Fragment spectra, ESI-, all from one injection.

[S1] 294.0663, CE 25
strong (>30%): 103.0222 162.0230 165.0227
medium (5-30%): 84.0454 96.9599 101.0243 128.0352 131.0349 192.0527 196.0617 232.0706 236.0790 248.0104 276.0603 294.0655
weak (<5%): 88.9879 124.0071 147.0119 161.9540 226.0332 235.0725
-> Ion C10H16NO7S-, likely [M-H]- of C10H17NO7S; structure open. Class: Carboxylic acids and derivatives.
Peaks:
- m/z 84.0454 C4H6NO-
- m/z 96.9599 HO4S-
- m/z 101.0243 C4H5O3-
- m/z 103.0222 C4H7OS-
- m/z 128.0352 C5H6NO3-
- m/z 131.0349 C5H7O4-
- m/z 162.0230 C5H8NO3S-
- m/z 165.0227 C5H9O4S-
- m/z 192.0527 C6H10NO6-
- m/z 196.0617 C9H10NO4-
- m/z 236.0790 C8H14NO7-
- m/z 294.0655 C10H16NO7S- precursor

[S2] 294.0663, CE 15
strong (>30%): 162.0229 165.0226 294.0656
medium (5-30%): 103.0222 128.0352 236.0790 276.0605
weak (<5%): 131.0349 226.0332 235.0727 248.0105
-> Ion C10H16NO7S-, likely [M-H]- of C10H17NO7S; structure open. Class: Carboxylic acids and derivatives.
Peaks:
- m/z 103.0222 C4H7OS-
- m/z 128.0352 C5H6NO3-
- m/z 162.0229 C5H8NO3S-
- m/z 165.0226 C5H9O4S-
- m/z 236.0790 C8H14NO7-
- m/z 294.0656 C10H16NO7S- precursor

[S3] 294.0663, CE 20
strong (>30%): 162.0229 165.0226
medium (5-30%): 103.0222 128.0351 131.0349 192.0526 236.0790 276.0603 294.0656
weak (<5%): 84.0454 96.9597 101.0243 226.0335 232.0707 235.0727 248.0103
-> Ion C10H16NO7S-, likely [M-H]- of C10H17NO7S; structure open. Class: Carboxylic acids and derivatives.
Peaks:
- m/z 84.0454 C4H6NO-
- m/z 103.0222 C4H7OS-
- m/z 128.0351 C5H6NO3-
- m/z 131.0349 C5H7O4-
- m/z 162.0229 C5H8NO3S-
- m/z 165.0226 C5H9O4S-
- m/z 192.0526 C6H10NO6-
- m/z 236.0790 C8H14NO7-
- m/z 294.0656 C10H16NO7S- precursor

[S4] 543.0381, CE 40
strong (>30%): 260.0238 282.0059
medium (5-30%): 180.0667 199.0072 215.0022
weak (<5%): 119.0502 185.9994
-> The ion is C18H20N2NaO12S2-. This ion alone may not settle the call.
Peaks:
- m/z 180.0667 C9H10NO3-
- m/z 199.0072 C8H7O4S-
- m/z 215.0022 C8H7O5S-
- m/z 260.0238 C9H10NO6S-

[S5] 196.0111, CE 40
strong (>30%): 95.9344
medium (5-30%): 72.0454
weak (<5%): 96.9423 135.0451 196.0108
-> Ion C5H10NO3S2-, likely [M-H]- of C5H11NO3S2; structure open.
Peaks:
- m/z 72.0454 C3H6NO-
- m/z 196.0108 C5H10NO3S2- precursor

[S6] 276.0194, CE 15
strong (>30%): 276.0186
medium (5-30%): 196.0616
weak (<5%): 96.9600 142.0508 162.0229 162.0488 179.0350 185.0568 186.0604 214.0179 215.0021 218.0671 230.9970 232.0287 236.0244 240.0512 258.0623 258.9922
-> Ion C9H10NO7S-, likely [M-H]- of C9H11NO7S; structure open. Class: Carboxylic acids and derivatives.
Peaks:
- m/z 196.0616 C9H10NO4-
- m/z 215.0021 C8H7O5S-
- m/z 230.9970 C8H7O6S-
- m/z 258.9922 C9H7O7S-
- m/z 276.0186 C9H10NO7S- precursor
Structure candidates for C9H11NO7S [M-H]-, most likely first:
- DOPA sulfate, NC(Cc1ccc(O)c(OS(=O)(=O)O)c1)C(=O)O (11%)
- other (89%)

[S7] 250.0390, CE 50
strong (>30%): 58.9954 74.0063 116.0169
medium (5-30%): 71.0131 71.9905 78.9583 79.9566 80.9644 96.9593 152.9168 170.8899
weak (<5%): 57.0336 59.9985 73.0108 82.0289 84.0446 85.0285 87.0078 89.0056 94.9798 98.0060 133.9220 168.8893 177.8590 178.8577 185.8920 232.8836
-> Ion C8H12NO6S-, likely [M-H]- of C8H13NO6S; structure open.
Peaks:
- m/z 58.9954 C2H3S-
- m/z 71.0131 C3H3O2-
- m/z 71.9905 C2H2NS-
- m/z 74.0063 C2H4NS-
- m/z 80.9644 HO3S-
- m/z 84.0446 C4H6NO-
- m/z 96.9593 HO4S-
- m/z 116.0169 C4H6NOS-

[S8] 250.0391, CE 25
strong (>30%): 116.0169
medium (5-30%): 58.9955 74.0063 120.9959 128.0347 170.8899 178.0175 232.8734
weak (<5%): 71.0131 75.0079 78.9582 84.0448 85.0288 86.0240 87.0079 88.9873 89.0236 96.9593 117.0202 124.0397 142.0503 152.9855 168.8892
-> Ion C8H12NO6S-, likely [M-H]- of C8H13NO6S; structure open. Class: Carboxylic acids and derivatives.
Peaks:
- m/z 58.9955 C2H3S-
- m/z 74.0063 C2H4NS-
- m/z 116.0169 C4H6NOS-
- m/z 120.9959 C3H5O3S-
- m/z 128.0347 C5H6NO3-
- m/z 178.0175 C5H8NO4S-
Structure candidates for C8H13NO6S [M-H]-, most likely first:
- 2-acetamido-3-(2-carboxyethylsulfinyl)propanoic acid, CC(=O)NC(CS(=O)CCC(=O)O)C(=O)O (10%)
- other (90%)

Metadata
Organism listed for the study: Homo sapiens
Data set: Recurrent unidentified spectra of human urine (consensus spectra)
